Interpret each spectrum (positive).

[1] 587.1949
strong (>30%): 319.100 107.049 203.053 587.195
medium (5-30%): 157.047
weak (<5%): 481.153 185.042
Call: C24H36NaO15+; most likely C24H36O15 as [M+Na]+. No structure assigned. Class: Fatty Acyls. Observed at 1.5 min.
Candidates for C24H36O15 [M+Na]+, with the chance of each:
  CC(C)(OC1OC(CO)C(O)C(O)C1O)C(O)C(=O)OCc1ccc(OC2OC(CO)C(O)C(O)C2O)cc1: 0.45
  CC(C)(O)C(OC1OC(CO)C(O)C(O)C1O)C(=O)OCc1ccc(OC2OC(CO)C(O)C(O)C2O)cc1 (in silico): 0.03
  something else: 0.52
Fragment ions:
  m/z 107.049 C7H7O+
  m/z 157.047 C5H10NaO4+
  m/z 203.053 C6H12NaO6+
  m/z 319.100 C11H20NaO9+
  m/z 587.195 precursor

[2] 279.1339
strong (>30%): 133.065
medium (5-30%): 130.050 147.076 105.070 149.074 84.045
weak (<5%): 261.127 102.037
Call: Ion formula C14H19N2O4+; adduct and structure open. Class: Carboxylic acids and derivatives. Observed at 1.5 min.
Fragment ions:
  m/z 84.045 C4H6NO+
  m/z 105.070 C8H9+
  m/z 130.050 C5H8NO3+
  m/z 133.065 C9H9O+
  m/z 147.076 C5H11N2O3+

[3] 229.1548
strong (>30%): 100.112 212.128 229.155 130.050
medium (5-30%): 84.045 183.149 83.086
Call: C11H21N2O3+; most likely C11H20N2O3 as [M+H]+. No structure assigned. Class: Carboxylic acids and derivatives. Observed at 1.5 min.
Candidates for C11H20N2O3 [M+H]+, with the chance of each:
  2-amino-5-(cyclohexylamino)-5-oxopentanoic acid, NC(CCC(=O)NC1CCCCC1)C(=O)O: 0.49
  something else: 0.51
Fragment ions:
  m/z 83.086 C6H11+
  m/z 84.045 C4H6NO+
  m/z 100.112 C6H14N+
  m/z 130.050 C5H8NO3+ (C6H13N lost)
  m/z 183.149 C10H19N2O+ (CH2O2 lost)
  m/z 212.128 C11H18NO3+ (NH3 lost)
  m/z 229.155 precursor

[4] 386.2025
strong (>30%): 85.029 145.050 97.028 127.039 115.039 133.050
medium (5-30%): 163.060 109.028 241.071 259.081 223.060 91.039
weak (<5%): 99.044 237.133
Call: C15H32NO10+; most likely C15H28O10 as [M+NH4]+. No structure assigned. Observed at 1.6 min.
Candidates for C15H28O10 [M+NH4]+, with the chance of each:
  CCCCOC1OC(COC2OCC(O)C(O)C2O)C(O)C(O)C1O (in silico): 0.07
  CCC(C)OC1OC(COC2OCC(O)C(O)C2O)C(O)C(O)C1O (in silico): 0.05
  CC(C)COC1OC(COC2OCC(O)C(O)C2O)C(O)C(O)C1O (in silico): 0.04
  something else: 0.84
Fragment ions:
  m/z 85.029 C4H5O2+
  m/z 91.039 C3H7O3+
  m/z 97.028 C5H5O2+
  m/z 99.044 C5H7O2+
  m/z 109.028 C6H5O2+
  m/z 115.039 C5H7O3+
  m/z 127.039 C6H7O3+
  m/z 133.050 C5H9O4+
  m/z 145.050 C6H9O4+
  m/z 163.060 C6H11O5+
  m/z 237.133 C10H21O6+

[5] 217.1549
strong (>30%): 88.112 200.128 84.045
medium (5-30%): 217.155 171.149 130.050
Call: C10H21N2O3+; most likely C10H20N2O3 as [M+H]+. No structure assigned. Class: Carboxylic acids and derivatives. Observed at 1.6 min.
Candidates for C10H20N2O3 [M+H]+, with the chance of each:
  2-amino-5-oxo-5-(pentylamino)pentanoic acid, CCCCCNC(=O)CCC(N)C(=O)O: 0.17
  CC(C)CCNC(=O)CCC(N)C(=O)O (in silico): 0.08
  2-amino-5-(2-methylbutylamino)-5-oxopentanoic acid, CCC(C)CNC(=O)CCC(N)C(=O)O (in silico): 0.05
  something else: 0.70
Fragment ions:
  m/z 84.045 C4H6NO+
  m/z 88.112 C5H14N+
  m/z 130.050 C5H8NO3+ (C5H13N lost)
  m/z 171.149 C9H19N2O+ (CH2O2 lost)
  m/z 200.128 C10H18NO3+ (NH3 lost)
  m/z 217.155 precursor

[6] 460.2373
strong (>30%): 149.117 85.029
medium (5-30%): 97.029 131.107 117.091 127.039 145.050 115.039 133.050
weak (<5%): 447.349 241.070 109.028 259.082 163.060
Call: C18H38NO12+; most likely C18H34O12 as [M+NH4]+. No structure assigned. Observed at 1.6 min.
Fragment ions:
  m/z 85.029 C4H5O2+
  m/z 97.029 C5H5O2+
  m/z 115.039 C5H7O3+
  m/z 117.091 C6H13O2+
  m/z 127.039 C6H7O3+
  m/z 131.107 C7H15O2+
  m/z 133.050 C5H9O4+
  m/z 145.050 C6H9O4+
  m/z 149.117 C7H17O3+

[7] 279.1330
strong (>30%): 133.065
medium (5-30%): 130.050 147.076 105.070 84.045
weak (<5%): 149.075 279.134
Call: C14H19N2O4+; most likely C14H18N2O4 as [M+H]+. No structure assigned. Class: Carboxylic acids and derivatives. Observed at 1.6 min.
Candidates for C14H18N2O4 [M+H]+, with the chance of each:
  NC(=O)CCC(NCC=Cc1ccc(O)cc1)C(=O)O (in silico): 0.08
  NC(CCC(=O)NC1CCOc2ccccc21)C(=O)O (in silico): 0.05
  something else: 0.87
Fragment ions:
  m/z 84.045 C4H6NO+
  m/z 105.070 C8H9+
  m/z 130.050 C5H8NO3+
  m/z 133.065 C9H9O+
  m/z 147.076 C5H11N2O3+
  m/z 279.134 precursor

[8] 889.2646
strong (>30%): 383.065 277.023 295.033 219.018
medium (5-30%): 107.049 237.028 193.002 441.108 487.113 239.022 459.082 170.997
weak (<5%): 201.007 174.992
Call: No annotation. Observed at 1.6 min.

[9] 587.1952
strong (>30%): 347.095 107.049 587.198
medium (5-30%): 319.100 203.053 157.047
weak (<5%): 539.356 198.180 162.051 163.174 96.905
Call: C24H36NaO15+; most likely C24H36O15 as [M+Na]+. No structure assigned. Class: Organooxygen compounds. Observed at 1.7 min.
Fragment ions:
  m/z 107.049 C7H7O+
  m/z 157.047 C5H10NaO4+
  m/z 203.053 C6H12NaO6+
  m/z 319.100 C11H20NaO9+
  m/z 347.095 C12H20NaO10+
  m/z 587.198 precursor

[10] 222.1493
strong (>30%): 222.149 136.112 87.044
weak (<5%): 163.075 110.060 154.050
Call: Ion formula C13H20NO2+; adduct and structure open. Observed at 1.9 min.
Fragment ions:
  m/z 87.044 C4H7O2+
  m/z 136.112 C9H14N+ (C4H6O2 lost)
  m/z 163.075 C10H11O2+ (C3H9N lost)
  m/z 222.149 precursor

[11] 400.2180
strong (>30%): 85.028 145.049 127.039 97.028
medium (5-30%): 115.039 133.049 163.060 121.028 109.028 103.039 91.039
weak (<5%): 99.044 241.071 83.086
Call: C16H34NO10+; most likely C16H30O10 as [M+NH4]+. No structure assigned. Class: Fatty Acyls. Observed at 1.9 min.
Candidates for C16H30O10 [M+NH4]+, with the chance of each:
  CC(C)CCOC1OC(COC2OCC(O)C(O)C2O)C(O)C(O)C1O: 0.13
  CCCCCOC1OC(COC2OCC(O)C(O)C2O)C(O)C(O)C1O (in silico): 0.07
  something else: 0.80
Fragment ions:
  m/z 85.028 C4H5O2+
  m/z 91.039 C3H7O3+
  m/z 97.028 C5H5O2+
  m/z 99.044 C5H7O2+
  m/z 103.039 C4H7O3+
  m/z 109.028 C6H5O2+
  m/z 115.039 C5H7O3+
  m/z 121.028 C7H5O2+
  m/z 127.039 C6H7O3+
  m/z 133.049 C5H9O4+
  m/z 145.049 C6H9O4+
  m/z 163.060 C6H11O5+

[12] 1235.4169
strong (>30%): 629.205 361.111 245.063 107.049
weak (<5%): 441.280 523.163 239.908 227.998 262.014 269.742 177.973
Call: Not annotated. Observed at 2.0 min.

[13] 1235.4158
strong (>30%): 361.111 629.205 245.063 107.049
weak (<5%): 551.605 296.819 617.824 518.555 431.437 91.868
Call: Not annotated. Observed at 2.1 min.

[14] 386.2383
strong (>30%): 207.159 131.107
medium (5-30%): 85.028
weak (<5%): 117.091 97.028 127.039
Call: C16H36NO9+; most likely C16H32O9 as [M+NH4]+. No structure assigned. Observed at 2.1 min.
Fragment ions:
  m/z 85.028 C4H5O2+
  m/z 131.107 C7H15O2+
  m/z 207.159 C10H23O4+

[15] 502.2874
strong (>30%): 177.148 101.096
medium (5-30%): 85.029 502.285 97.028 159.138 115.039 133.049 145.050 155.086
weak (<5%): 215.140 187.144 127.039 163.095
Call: C21H44NO12+; most likely C21H40O12 as [M+NH4]+. No structure assigned. Observed at 2.3 min.
Fragment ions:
  m/z 85.029 C4H5O2+
  m/z 97.028 C5H5O2+
  m/z 101.096 C6H13O+
  m/z 115.039 C5H7O3+
  m/z 127.039 C6H7O3+
  m/z 133.049 C5H9O4+
  m/z 145.050 C6H9O4+
  m/z 155.086 C12H11+
  m/z 159.138 C9H19O2+
  m/z 177.148 C9H21O3+
  m/z 502.285 precursor

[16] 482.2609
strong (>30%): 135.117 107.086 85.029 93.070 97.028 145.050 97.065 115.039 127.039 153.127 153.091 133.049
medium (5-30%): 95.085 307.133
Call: C21H40NO11+; most likely C21H36O11 as [M+NH4]+. No structure assigned. Observed at 2.3 min.
Fragment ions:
  m/z 85.029 C4H5O2+
  m/z 93.070 C7H9+
  m/z 95.085 C7H11+
  m/z 97.028 C5H5O2+
  m/z 97.065 C6H9O+
  m/z 107.086 C8H11+
  m/z 115.039 C5H7O3+
  m/z 127.039 C6H7O3+
  m/z 133.049 C5H9O4+
  m/z 135.117 C10H15+
  m/z 145.050 C6H9O4+
  m/z 153.091 C9H13O2+
  m/z 153.127 C10H17O+

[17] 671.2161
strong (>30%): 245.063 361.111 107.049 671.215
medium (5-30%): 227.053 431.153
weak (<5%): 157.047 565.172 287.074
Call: C28H40NaO17+; most likely C28H40O17 as [M+Na]+. No structure assigned. Observed at 2.4 min.
Fragment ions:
  m/z 107.049 C7H7O+
  m/z 227.053 C8H12NaO6+
  m/z 245.063 C8H14NaO7+
  m/z 361.111 C13H22NaO10+
  m/z 671.215 precursor

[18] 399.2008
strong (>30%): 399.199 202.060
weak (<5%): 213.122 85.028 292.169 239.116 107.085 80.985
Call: Not annotated. Observed at 2.5 min.

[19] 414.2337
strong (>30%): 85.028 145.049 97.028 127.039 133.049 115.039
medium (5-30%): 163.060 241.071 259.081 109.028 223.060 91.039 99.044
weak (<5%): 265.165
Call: C17H36NO10+; most likely C17H32O10 as [M+NH4]+. No structure assigned. Class: Fatty Acyls. Observed at 2.5 min.
Candidates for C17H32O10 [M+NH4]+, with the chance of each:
  hexyl 6-O-pentopyranosylhexopyranoside, CCCCCCOC1OC(COC2OCC(O)C(O)C2O)C(O)C(O)C1O: 0.42
  1-Hexanol arabinosylglucoside, CCCCCCOC1OC(COC2OC(CO)C(O)C2O)C(O)C(O)C1O: 0.09
  something else: 0.49
Fragment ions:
  m/z 85.028 C4H5O2+
  m/z 91.039 C3H7O3+
  m/z 97.028 C5H5O2+
  m/z 99.044 C5H7O2+
  m/z 109.028 C6H5O2+
  m/z 115.039 C5H7O3+
  m/z 127.039 C6H7O3+
  m/z 133.049 C5H9O4+
  m/z 145.049 C6H9O4+
  m/z 163.060 C6H11O5+
  m/z 223.060 C11H11O5+

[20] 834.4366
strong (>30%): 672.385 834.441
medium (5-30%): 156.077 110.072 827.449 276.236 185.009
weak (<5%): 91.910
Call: No confident match or formula. Observed at 2.5 min.

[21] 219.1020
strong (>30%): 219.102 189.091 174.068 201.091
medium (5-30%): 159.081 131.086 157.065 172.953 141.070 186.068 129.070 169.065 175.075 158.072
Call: Ion formula C13H15O3+; adduct and structure open. Observed at 2.6 min.
Fragment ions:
  m/z 129.070 C10H9+ (C3H6O3 lost)
  m/z 131.086 C10H11+ (C3H4O3 lost)
  m/z 141.070 C11H9+ (C2H6O3 lost)
  m/z 157.065 C11H9O+ (C2H6O2 lost)
  m/z 159.081 C11H11O+ (C2H4O2 lost)
  m/z 169.065 C12H9O+ (CH6O2 lost)
  m/z 174.068 C11H10O2+•
  m/z 175.075 C11H11O2+ (C2H4O lost)
  m/z 186.068 C12H10O2+•
  m/z 189.091 C12H13O2+ (CH2O lost)
  m/z 201.091 C13H13O2+ (H2O lost)
  m/z 219.102 precursor

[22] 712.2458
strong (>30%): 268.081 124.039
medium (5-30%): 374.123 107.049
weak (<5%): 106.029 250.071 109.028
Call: The ion is best explained as C32H42NO17+. Observed at 2.6 min.
Fragment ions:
  m/z 107.049 C7H7O+
  m/z 268.081 C12H14NO6+
  m/z 374.123 C19H20NO7+

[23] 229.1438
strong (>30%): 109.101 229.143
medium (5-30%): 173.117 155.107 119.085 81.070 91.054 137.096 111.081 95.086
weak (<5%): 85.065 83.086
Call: Ion formula C12H21O4+; adduct and structure open. Observed at 2.6 min.
Fragment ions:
  m/z 81.070 C6H9+
  m/z 85.065 C5H9O+
  m/z 91.054 C7H7+
  m/z 95.086 C7H11+
  m/z 109.101 C8H13+
  m/z 111.081 C7H11O+
  m/z 119.085 C9H11+
  m/z 137.096 C9H13O+ (C3H8O3 lost)
  m/z 155.107 C9H15O2+ (C3H6O2 lost)
  m/z 173.117 C9H17O3+ (C3H4O lost)
  m/z 229.143 precursor

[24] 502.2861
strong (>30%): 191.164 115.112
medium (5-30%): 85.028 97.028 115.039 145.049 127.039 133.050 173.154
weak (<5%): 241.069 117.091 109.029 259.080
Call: C21H44NO12+; most likely C21H40O12 as [M+NH4]+. No structure assigned. Observed at 2.6 min.
Fragment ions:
  m/z 85.028 C4H5O2+
  m/z 97.028 C5H5O2+
  m/z 115.039 C5H7O3+
  m/z 115.112 C7H15O+
  m/z 127.039 C6H7O3+
  m/z 133.050 C5H9O4+
  m/z 145.049 C6H9O4+
  m/z 173.154 C10H21O2+
  m/z 191.164 C10H23O3+

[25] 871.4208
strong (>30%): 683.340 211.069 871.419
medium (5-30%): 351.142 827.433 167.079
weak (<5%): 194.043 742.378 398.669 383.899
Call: No confident match or formula. Observed at 2.7 min.

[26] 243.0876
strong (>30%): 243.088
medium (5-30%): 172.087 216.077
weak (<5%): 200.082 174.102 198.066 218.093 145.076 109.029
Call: [M+H]+ of C12H10N4O2: lumichrome, Cc1cc2nc3[nH]c(=O)[nH]c(=O)c3nc2cc1C. Class: Pteridines and derivatives. Observed at 2.8 min.
Candidates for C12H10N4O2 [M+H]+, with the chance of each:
  lumichrome, Cc1cc2nc3[nH]c(=O)[nH]c(=O)c3nc2cc1C: 0.95
  something else: 0.05
Fragment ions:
  m/z 145.076 C9H9N2+ (C3H2N2O2 lost)
  m/z 172.087 C10H10N3+ (C2HNO2 lost)
  m/z 198.066 C11H8N3O+ (CH3NO lost)
  m/z 200.082 C11H10N3O+ (HNCO lost)
  m/z 216.077 C11H10N3O2+ (HCN lost)
  m/z 243.088 precursor

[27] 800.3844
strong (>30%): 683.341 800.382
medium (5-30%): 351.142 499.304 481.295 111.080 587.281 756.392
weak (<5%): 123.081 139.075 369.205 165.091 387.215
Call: No annotation. Observed at 2.8 min.

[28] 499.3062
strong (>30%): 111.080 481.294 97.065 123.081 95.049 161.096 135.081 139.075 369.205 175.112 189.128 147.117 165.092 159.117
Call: Ion formula C30H43O6+; adduct and structure open. Class: Steroids and steroid derivatives. Co-elutes with scan 27, which gives this ion as a fragment: possibly formed in the source. Observed at 2.9 min.
Fragment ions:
  m/z 95.049 C6H7O+
  m/z 97.065 C6H9O+
  m/z 111.080 C7H11O+
  m/z 123.081 C8H11O+
  m/z 135.081 C9H11O+
  m/z 139.075 C8H11O2+
  m/z 147.117 C11H15+
  m/z 159.117 C12H15+
  m/z 161.096 C11H13O+
  m/z 165.092 C10H13O2+
  m/z 175.112 C12H15O+
  m/z 189.128 C13H17O+
  m/z 369.205 C23H29O4+
  m/z 481.294 C30H41O5+ (H2O lost)

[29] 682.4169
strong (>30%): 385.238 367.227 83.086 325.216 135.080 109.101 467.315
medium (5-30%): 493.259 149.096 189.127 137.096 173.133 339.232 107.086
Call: C36H60NO11+; most likely C36H56O11 as [M+NH4]+. No structure assigned. Class: Steroids and steroid derivatives. Observed at 2.9 min.
Fragment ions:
  m/z 83.086 C6H11+
  m/z 107.086 C8H11+
  m/z 109.101 C8H13+
  m/z 135.080 C9H11O+
  m/z 137.096 C9H13O+
  m/z 149.096 C10H13O+
  m/z 173.133 C13H17+
  m/z 189.127 C13H17O+
  m/z 325.216 C22H29O2+
  m/z 339.232 C23H31O2+
  m/z 367.227 C24H31O3+
  m/z 385.238 C24H33O4+

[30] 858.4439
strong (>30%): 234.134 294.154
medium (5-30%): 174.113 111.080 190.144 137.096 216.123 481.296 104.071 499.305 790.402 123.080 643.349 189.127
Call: Ion formula C42H68NO17+; adduct and structure open. Class: Steroids and steroid derivatives. Observed at 2.9 min.
Fragment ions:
  m/z 104.071 C4H10NO2+
  m/z 111.080 C7H11O+
  m/z 123.080 C8H11O+
  m/z 137.096 C9H13O+
  m/z 174.113 C8H16NO3+
  m/z 189.127 C13H17O+
  m/z 190.144 C9H20NO3+
  m/z 216.123 C10H18NO4+
  m/z 234.134 C10H20NO5+
  m/z 294.154 C12H24NO7+
  m/z 481.296 C30H41O5+
  m/z 499.305 C30H43O6+
  m/z 790.402 C41H60NO14+ (CH8O3 lost)

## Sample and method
Organism or sample type: Cucumis melo and Bacillus subtilis
Instrument: Q Exactive
Preparation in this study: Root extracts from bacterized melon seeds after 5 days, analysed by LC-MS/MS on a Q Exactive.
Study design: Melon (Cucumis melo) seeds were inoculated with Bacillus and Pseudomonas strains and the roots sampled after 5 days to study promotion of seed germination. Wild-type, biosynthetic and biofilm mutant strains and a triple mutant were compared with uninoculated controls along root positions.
This injection: time: 5 days; setting: root position: inicio; strain: FZB42; material: seed root
Dataset: Bacterized roots 3
Accession: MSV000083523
